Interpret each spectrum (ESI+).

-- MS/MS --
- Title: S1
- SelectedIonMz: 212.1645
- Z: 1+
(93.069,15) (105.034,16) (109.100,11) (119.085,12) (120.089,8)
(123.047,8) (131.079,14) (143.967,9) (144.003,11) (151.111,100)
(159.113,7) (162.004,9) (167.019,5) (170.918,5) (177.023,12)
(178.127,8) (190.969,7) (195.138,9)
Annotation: Fragments: 151.111 C10H15O+, 105.034 C7H5O+. The ion is C12H22NO2+. Observed at 258 s.

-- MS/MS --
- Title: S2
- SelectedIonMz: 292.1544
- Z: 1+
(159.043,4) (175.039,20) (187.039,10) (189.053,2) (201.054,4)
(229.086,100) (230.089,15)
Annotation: Likely formula C16H18O4 ([M+NH4]+, ion C16H22NO4+). Class: Coumarins and derivatives. Observed at 268 s.

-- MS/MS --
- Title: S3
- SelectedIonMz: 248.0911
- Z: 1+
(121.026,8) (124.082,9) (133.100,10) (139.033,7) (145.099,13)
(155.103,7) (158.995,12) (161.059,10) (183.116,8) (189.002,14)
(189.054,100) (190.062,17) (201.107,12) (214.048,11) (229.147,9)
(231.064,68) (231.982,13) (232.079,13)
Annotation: The ion is C13H14NO4+. This ion alone may not settle the call. Observed at 178 s.

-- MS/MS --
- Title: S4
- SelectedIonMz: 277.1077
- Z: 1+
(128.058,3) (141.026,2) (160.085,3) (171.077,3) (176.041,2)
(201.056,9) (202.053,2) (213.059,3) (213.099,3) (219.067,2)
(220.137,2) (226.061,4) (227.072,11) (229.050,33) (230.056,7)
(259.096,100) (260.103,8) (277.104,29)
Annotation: Fragment formulas: 259.096 C15H15O4+, 229.050 C13H9O4+, 227.072 C14H11O3+, 201.056 C12H9O3+. Likely formula C15H16O5 ([M+H]+, ion C15H17O5+). Class: Coumarins and derivatives. Observed at 208 s.

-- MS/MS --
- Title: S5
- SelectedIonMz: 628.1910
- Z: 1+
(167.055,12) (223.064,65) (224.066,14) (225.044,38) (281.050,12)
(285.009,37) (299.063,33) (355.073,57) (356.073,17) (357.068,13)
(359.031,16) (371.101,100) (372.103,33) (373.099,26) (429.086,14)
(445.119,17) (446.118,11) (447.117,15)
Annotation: Assigned ions: 445.119 C15H25O15+, 429.086 C14H21O15+, 355.073 C8H19O15+, 285.009 C7H9O12+, 281.050 C9H13O10+, 167.055 C5H11O6+. The ion is best explained as C27H34NO16+. Observed at 666 s.

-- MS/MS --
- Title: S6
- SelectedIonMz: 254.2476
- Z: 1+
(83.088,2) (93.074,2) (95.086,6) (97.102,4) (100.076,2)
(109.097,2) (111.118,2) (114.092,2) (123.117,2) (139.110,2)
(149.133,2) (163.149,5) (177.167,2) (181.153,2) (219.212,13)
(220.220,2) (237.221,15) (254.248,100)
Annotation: The ion is C16H32NO+. Observed at 497 s.

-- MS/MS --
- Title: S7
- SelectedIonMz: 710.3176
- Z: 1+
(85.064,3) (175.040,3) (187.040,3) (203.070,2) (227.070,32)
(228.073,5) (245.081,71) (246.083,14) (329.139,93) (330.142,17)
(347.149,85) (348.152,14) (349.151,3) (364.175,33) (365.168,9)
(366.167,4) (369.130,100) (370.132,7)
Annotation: Likely formula C19H22O6 ([2M+NH4]+, ion C38H48NO12+). Class: Coumarins and derivatives. This ion alone may not settle the call. Observed at 353 s.

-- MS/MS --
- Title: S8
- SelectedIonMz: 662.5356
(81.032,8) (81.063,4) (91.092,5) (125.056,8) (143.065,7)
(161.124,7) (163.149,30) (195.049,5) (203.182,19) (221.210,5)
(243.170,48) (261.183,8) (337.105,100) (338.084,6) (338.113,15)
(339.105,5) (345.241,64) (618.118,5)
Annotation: No confident match or formula. Observed at 484 s.

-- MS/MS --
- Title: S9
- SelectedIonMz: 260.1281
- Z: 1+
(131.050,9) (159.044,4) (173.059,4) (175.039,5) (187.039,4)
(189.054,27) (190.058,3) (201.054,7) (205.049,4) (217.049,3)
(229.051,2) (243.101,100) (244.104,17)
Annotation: Main product ions: 243.101 C15H15O3+, 201.054 C12H9O3+, 189.054 C11H9O3+, 131.050 C9H7O+. The ion is C15H18NO3+. Class: Coumarins and derivatives. Observed at 364 s.

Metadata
Organism or sample type: Citrus sinensis
Acquired on: maXis 4G
Preparation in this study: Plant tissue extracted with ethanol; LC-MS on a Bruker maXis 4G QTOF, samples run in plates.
Sample: health: Non-Survivor; material: Roots; genotype: rootstock: 897 (Cleo x Flying Dragon Trifoliate); hlb disease rating: 1; strain: Ruby Red
Title: UCR citrus Valencia Citron 2D leaf mapping
Keywords: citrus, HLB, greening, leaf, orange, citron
